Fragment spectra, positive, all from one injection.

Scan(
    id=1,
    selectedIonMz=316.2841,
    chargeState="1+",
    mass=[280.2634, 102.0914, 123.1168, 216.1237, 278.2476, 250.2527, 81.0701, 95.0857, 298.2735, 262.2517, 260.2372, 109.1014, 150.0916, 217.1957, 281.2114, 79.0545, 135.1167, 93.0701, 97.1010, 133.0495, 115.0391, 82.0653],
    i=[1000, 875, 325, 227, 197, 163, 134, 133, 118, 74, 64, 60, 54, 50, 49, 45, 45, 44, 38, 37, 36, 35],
    ion=["C18H34NO+ loss of 2 H2O", "", "C9H15+ loss of C9H23NO3", "", "", "C17H32N+ loss of CH6O3", "C6H9+", "C7H11+", "C18H36NO2+ loss of H2O", "C18H32N+ loss of 3 H2O", "", "C8H13+", "", "C16H25+ loss of C2H13NO3", "", "C6H7+", "C10H15+ loss of C8H23NO3", "C7H9+", "", "", "", ""]
)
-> The ion is C18H38NO3+. Retention 4.1 min.

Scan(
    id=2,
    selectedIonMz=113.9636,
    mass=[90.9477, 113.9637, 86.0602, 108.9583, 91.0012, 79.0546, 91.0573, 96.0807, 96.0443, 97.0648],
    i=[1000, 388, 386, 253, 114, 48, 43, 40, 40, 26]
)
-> Unassigned. Retention 4.3 min.

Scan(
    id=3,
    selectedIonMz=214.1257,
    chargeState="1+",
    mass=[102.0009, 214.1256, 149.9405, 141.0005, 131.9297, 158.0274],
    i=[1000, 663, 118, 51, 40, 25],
    ion=["C3H4NOS+ loss of C8H16", "C11H20NOS+ (precursor)", "", "", "", ""]
)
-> Best structure, with high confidence: Octhilinone, CCCCCCCCn1sccc1=O (C11H19NOS, [M+H]+). Retention 4.3 min.
Chance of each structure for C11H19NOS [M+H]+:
- Octhilinone, CCCCCCCCn1sccc1=O 0.97
- other 0.03

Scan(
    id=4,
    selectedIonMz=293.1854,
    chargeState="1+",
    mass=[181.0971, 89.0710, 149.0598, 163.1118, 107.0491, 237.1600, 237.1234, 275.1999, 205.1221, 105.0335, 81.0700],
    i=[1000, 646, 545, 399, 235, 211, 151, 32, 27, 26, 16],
    ion=["C9H13N2O2+ loss of C7H12O", "C3H9N2O+", "C9H9O2+ loss of C7H16N2O", "C11H15O+ loss of C5H10N2O2", "C7H7O+ loss of C9H18N2O2", "C13H21N2O2+ loss of C3H4O", "C12H17N2O3+ loss of C4H8", "", "", "", ""]
)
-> Likely formula C16H24N2O3 ([M+H]+, ion C16H25N2O3+). Likely class: Benzene and substituted derivatives. Retention 4.2 min.
Chance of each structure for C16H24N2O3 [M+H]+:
- CCC(=O)NNC(=O)CCc1ccc(O)c(C(C)(C)C)c1 (in silico) 0.19
- other 0.81

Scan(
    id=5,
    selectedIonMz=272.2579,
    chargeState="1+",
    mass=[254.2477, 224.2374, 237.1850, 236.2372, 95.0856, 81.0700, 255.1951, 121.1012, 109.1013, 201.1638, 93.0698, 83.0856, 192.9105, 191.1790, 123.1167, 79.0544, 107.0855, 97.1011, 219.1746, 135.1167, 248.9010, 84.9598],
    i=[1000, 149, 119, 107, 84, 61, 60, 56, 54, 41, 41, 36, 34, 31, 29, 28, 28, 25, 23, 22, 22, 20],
    ion=["C16H32NO+ loss of H2O", "C15H30N+ loss of CH4O2", "", "C16H30N+ loss of 2 H2O", "C7H11+ loss of C9H23NO2", "C6H9+ loss of C10H25NO2", "", "C9H13+ loss of C7H21NO2", "C8H13+ loss of C8H21NO2", "", "C7H9+ loss of C9H25NO2", "", "", "", "", "", "", "", "", "", "", ""]
)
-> Likely formula C16H33NO2 ([M+H]+, ion C16H34NO2+). Retention 4.2 min.

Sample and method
Organism: Homo sapiens
Instrument: Q Exactive
Preparation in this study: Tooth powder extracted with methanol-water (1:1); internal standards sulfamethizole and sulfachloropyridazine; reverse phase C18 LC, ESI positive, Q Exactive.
Clinical group: no disease reported
Material: tooth powder
Extract: methanol-water (1:1)
Method: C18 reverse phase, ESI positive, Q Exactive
Project: phase2 1000 teeth
